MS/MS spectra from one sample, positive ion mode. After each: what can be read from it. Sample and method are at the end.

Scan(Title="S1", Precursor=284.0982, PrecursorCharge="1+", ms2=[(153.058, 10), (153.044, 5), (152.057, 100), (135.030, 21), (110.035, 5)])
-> C10H14N5O5+; most likely C10H13N5O5 as [M+H]+. No structure assigned. Likely class: Purine nucleosides. (p = 0.95). Elutes at 25 s.
Fragment ions: m/z 152.057 C5H6N5O+; m/z 135.030 C5H3N4O+; m/z 110.035 C4H4N3O+
Structure candidates for C10H13N5O5 [M+H]+, most likely first: Guanosine, Nc1nc2c(ncn2C2OC(CO)C(O)C2O)c(=O)[nH]1 41%; other 59%

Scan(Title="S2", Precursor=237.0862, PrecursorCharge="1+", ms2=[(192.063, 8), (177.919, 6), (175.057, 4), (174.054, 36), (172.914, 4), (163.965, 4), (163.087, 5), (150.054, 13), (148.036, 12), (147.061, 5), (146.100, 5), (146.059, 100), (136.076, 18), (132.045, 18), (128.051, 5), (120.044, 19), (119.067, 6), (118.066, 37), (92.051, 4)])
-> Best structure, with high confidence: Formylkynurenine, NC(CC(=O)c1ccccc1NC=O)C(=O)O (C11H12N2O4, [M+H]+). Likely class: Organooxygen compounds. (p = 0.94). Elutes at 34 s.
Fragment ions: m/z 174.054 C10H8NO2+ loss of CH5NO2; m/z 163.087 C9H11N2O+ loss of C2H2O3; m/z 146.059 C9H8NO+ loss of C2H5NO3; m/z 136.076 C8H10NO+; m/z 120.044 C7H6NO+ (*c1ccccc1NC=O); m/z 118.066 C8H8N+
Structure candidates for C11H12N2O4 [M+H]+, most likely first: Formylkynurenine, NC(CC(=O)c1ccccc1NC=O)C(=O)O 94%; other 6%

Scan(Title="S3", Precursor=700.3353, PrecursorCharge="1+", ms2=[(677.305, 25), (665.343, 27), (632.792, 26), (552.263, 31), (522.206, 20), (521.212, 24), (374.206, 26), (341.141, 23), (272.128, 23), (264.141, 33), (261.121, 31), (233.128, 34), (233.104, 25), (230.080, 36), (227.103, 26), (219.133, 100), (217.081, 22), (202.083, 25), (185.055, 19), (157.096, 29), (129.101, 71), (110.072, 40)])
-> Best formula C36H42FN9O5 as [M+H]+; not identified further. Elutes at 254 s.
Fragment ions: m/z 665.343 C36H43N9O4+•; m/z 264.141 C7H18N7O4+; m/z 219.133 C9H19N2O4+; m/z 185.055 C7H9N2O4+; m/z 129.101 C6H13N2O+

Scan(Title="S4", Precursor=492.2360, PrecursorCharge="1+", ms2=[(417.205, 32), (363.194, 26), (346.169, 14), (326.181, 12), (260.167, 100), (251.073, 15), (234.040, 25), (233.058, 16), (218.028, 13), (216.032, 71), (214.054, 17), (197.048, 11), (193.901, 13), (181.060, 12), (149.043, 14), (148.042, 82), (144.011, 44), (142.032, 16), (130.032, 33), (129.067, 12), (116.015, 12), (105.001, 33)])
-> C21H38N3O8S+; most likely C21H37N3O8S as [M+H]+. No structure assigned. Likely class: Carboxylic acids and derivatives. (p = 0.91). Elutes at 365 s.
Fragment ions: m/z 417.205 C19H33N2O6S+ loss of C2H5NO2; m/z 363.194 C16H31N2O5S+; m/z 346.169 C16H28NO5S+; m/z 326.181 C13H28NO8+; m/z 260.167 C13H26NO2S+; m/z 251.073 C13H15O3S+; m/z 216.032 C8H10NO4S+; m/z 197.048 C6H13O5S+; m/z 181.060 C8H9N2O3+; m/z 148.042 C5H10NO2S+; m/z 144.011 C5H6NO2S+; m/z 142.032 C6H8NOS+; m/z 130.032 C5H8NOS+; m/z 105.001 C3H5O2S+
Structure candidates for C21H37N3O8S [M+H]+, most likely first: CCCCCCCCOC(=O)CCSCC(NC(=O)CCC(N)C(=O)O)C(=O)NCC(=O)O (in silico) 11%; CCCCC(CC)COC(=O)CCSCC(NC(=O)CCC(N)C(=O)O)C(=O)NCC(=O)O (in silico) 6%; other 83%

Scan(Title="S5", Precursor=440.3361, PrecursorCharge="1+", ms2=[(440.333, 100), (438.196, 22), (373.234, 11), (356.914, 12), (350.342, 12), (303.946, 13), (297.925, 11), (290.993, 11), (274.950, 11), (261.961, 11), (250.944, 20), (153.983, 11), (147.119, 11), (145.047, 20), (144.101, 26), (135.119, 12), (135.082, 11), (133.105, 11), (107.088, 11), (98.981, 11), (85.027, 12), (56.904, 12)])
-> Fragments are those of a acylcarnitine. Mass fits CAR 18:2;O, C25H45NO5, as [M+H]+. Elutes at 485 s.
Fragment ions: m/z 440.333 C25H46NO5+ precursor; m/z 350.342 C23H44NO+ loss of C2H2O4; m/z 144.101 C7H14NO2+

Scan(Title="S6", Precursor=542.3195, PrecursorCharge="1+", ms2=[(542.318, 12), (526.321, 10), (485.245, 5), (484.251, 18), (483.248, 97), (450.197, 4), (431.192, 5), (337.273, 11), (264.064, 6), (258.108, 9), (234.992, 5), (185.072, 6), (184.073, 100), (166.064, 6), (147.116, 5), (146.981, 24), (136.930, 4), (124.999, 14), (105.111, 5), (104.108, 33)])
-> Ion formula C26H50NNaO7P+; adduct and structure open. Likely class: Glycerophospholipids. (p = 0.97). Elutes at 517 s.
Fragment ions: m/z 542.318 C26H50NNaO7P+ precursor; m/z 483.248 C23H41NaO7P+ loss of C3H9N; m/z 166.064 C12H8N+; m/z 147.116 C11H15+; m/z 146.981 C2H5NaO4P+; m/z 104.108 C5H14NO+

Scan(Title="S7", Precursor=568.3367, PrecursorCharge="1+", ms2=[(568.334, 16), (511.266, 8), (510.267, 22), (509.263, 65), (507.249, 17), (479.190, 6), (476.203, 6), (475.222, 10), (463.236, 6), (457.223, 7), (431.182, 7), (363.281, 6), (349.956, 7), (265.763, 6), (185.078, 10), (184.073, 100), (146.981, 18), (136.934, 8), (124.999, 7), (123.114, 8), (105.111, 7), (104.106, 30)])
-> Ion formula C28H52NNaO7P+; adduct and structure open. Likely class: Glycerophospholipids. This ion alone may not settle the call. (p = 0.96). Elutes at 530 s.
Fragment ions: m/z 568.334 C28H52NNaO7P+ precursor; m/z 509.263 C25H43NaO7P+ loss of C3H9N; m/z 146.981 C2H5NaO4P+; m/z 104.106 C5H14NO+

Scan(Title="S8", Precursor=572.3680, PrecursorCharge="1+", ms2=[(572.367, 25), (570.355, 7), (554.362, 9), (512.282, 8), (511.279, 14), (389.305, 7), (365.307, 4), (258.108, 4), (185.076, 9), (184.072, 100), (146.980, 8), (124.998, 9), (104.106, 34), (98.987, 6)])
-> [M+H]+ of LPC 22:4, C30H54NO7P. (p = 0.93). Elutes at 547 s.
Fragment ions: m/z 572.367 C30H55NO7P+ precursor; m/z 554.362 C30H53NO6P+ loss of H2O; m/z 389.305 C25H41O3+; m/z 184.072 C5H15NO4P+; m/z 104.106 C5H14NO+

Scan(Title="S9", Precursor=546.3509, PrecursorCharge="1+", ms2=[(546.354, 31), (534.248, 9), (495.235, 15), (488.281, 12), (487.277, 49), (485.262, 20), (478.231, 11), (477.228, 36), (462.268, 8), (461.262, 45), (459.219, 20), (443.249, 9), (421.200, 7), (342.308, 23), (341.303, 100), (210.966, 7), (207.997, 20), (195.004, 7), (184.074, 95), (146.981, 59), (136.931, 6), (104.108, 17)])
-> Ion formula C26H54NNaO7P+; adduct and structure open. Likely class: Glycerophospholipids. (p = 1.00). Elutes at 558 s.
Fragment ions: m/z 546.354 C26H54NNaO7P+ precursor; m/z 487.277 C23H45NaO7P+ loss of C3H9N; m/z 461.262 C21H43NaO7P+ loss of C5H11N; m/z 341.303 C21H41O3+; m/z 207.997 C3H8NNaO6P+; m/z 146.981 C2H5NaO4P+; m/z 104.108 C5H14NO+

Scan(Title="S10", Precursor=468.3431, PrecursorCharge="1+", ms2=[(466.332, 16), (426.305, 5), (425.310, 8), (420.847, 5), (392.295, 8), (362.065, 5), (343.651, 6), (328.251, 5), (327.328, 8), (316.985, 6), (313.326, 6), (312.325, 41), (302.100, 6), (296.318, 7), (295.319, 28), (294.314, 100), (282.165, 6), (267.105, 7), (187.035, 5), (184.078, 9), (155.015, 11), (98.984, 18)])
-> Ion formula C23H51NO6P+; adduct and structure open. (p = 0.94). Elutes at 573 s.
Fragment ions: m/z 312.325 C20H42NO+; m/z 294.314 C20H40N+; m/z 98.984 H4O4P+

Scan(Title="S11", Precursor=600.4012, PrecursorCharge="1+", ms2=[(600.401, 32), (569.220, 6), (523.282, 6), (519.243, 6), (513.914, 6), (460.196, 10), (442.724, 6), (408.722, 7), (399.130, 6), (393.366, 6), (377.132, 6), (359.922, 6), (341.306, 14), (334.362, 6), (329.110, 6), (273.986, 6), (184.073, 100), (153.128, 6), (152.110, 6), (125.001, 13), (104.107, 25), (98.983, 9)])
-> LPC 24:4, C32H58NO7P, [M+H]+; lysophosphatidylcholine by its class-specific fragments. Elutes at 583 s.
Fragment ions: m/z 600.401 C32H59NO7P+ precursor; m/z 341.306 C21H41O3+; m/z 184.073 C5H15NO4P+; m/z 153.128 C10H17O+; m/z 104.107 C5H14NO+; m/z 98.983 H4O4P+

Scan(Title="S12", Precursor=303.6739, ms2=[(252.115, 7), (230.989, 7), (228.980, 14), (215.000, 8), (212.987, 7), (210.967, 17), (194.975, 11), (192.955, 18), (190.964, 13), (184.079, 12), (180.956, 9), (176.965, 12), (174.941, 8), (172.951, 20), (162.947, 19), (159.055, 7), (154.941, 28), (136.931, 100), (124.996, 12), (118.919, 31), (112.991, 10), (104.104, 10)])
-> No confident match or formula. Elutes at 587 s.

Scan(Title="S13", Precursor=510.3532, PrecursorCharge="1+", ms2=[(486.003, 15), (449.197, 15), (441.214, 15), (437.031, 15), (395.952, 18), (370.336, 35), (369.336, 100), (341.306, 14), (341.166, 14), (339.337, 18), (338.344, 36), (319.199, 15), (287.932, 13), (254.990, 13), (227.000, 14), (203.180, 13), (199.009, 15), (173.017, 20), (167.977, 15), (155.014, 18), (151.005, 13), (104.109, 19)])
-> Fragments are those of a lysophosphatidylethanolamine. Mass fits LPE 20:0, C25H52NO7P, as [M+H]+. The spectrum gives chain length, not branching or attachment site. Elutes at 605 s.
Fragment ions: m/z 369.336 C23H45O3+; m/z 341.306 C21H41O3+; m/z 203.180 C15H23+

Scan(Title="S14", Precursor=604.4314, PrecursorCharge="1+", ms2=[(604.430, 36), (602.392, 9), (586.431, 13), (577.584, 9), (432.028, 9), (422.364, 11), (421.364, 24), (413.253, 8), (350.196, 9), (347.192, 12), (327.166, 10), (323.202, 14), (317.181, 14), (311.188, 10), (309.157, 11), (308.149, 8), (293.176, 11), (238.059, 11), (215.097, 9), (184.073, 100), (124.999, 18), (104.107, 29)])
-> Lipid: LPC 24:2 (C32H62NO7P, [M+H]+). Double-bond position and branching are not determined. Elutes at 635 s.
Fragment ions: m/z 604.430 C32H63NO7P+ precursor; m/z 422.364 C26H48NO3+; m/z 311.188 C20H25NO2+•; m/z 293.176 C17H25O4+; m/z 184.073 C5H15NO4P+; m/z 124.999 C2H6O4P+; m/z 104.107 C5H14NO+

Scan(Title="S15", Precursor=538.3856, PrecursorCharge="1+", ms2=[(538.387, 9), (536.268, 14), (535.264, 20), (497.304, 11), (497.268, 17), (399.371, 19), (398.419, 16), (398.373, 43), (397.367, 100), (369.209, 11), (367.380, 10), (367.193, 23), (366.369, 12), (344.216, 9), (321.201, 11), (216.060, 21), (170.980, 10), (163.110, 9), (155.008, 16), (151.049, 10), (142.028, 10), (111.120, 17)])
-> LPE 22:0, C27H56NO7P, [M+H]+; lysophosphatidylethanolamine by its class-specific fragments. Elutes at 651 s.
Fragment ions: m/z 538.387 C27H57NO7P+ precursor; m/z 397.367 C25H49O3+

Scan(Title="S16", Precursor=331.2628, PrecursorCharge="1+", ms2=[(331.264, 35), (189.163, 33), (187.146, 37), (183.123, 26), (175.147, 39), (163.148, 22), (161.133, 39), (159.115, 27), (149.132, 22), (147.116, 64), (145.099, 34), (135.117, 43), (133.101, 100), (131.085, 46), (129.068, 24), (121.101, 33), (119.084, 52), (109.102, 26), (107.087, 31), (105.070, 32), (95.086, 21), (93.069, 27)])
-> Ion formula C22H35O2+; adduct and structure open. (p = 1.00). Elutes at 665 s.
Fragment ions: m/z 331.264 C22H35O2+ precursor; m/z 189.163 C14H21+; m/z 175.147 C13H19+; m/z 163.148 C12H19+; m/z 161.133 C12H17+; m/z 149.132 C11H17+; m/z 147.116 C11H15+; m/z 135.117 C10H15+; m/z 133.101 C10H13+; m/z 131.085 C10H11+; m/z 121.101 C9H13+; m/z 105.070 C8H9+; m/z 95.086 C7H11+; m/z 93.069 C7H9+

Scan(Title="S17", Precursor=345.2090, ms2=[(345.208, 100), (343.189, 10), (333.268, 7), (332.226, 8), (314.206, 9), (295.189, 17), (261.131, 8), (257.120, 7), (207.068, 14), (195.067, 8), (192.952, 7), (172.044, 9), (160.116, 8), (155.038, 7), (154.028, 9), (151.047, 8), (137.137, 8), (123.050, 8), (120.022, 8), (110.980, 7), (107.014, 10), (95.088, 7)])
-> No confident match or formula. Elutes at 676 s.

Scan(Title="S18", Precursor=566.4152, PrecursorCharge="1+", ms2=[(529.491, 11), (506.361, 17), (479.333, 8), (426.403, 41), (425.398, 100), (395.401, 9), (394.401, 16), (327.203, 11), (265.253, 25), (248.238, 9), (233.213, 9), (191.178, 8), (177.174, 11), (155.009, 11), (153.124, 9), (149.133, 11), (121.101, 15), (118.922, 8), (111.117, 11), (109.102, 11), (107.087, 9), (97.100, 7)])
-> lysophosphatidylethanolamine; LPE 24:0; C29H60NO7P; [M+H]+. Elutes at 697 s.
Fragment ions: m/z 506.361 C26H53NO6P+ loss of C3H8O; m/z 425.398 C27H53O3+; m/z 394.401 C26H52NO+; m/z 265.253 C18H33O+; m/z 248.238 C17H30N+; m/z 155.009 C3H8O5P+; m/z 149.133 C11H17+; m/z 121.101 C9H13+; m/z 111.117 C8H15+; m/z 109.102 C8H13+; m/z 97.100 C7H13+

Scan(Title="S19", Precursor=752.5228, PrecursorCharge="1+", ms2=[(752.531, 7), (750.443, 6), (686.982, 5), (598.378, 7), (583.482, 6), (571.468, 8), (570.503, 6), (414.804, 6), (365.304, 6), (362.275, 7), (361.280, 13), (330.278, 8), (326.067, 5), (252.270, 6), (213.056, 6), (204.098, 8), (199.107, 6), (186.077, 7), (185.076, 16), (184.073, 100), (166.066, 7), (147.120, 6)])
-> [M+H]+ of PC 34:5, C42H74NO8P (rule-based lipid annotation). Elutes at 745 s.
Fragment ions: m/z 583.482 C35H68O4P+; m/z 571.468 C37H63O4+; m/z 365.304 C23H41O3+; m/z 330.278 C22H36NO+; m/z 184.073 C5H15NO4P+

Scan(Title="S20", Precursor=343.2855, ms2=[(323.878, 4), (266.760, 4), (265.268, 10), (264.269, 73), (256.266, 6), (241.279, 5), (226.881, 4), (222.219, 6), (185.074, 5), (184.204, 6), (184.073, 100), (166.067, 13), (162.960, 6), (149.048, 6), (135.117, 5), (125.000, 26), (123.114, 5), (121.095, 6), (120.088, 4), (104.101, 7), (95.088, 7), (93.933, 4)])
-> Unknown. Elutes at 751 s.

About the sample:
Organism or sample type: Mus musculus
Mass spectrometer: maXis
Study design: Control mouse dataset with aqueous (A) and organic (B) extraction fractions of numbered samples, plus chow, stool, control and QC samples. Runs are triplicate injections of each sample.
Preparation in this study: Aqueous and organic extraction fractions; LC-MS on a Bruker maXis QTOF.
Sample: extract: aqueous
Study: Mouse dataset
Repository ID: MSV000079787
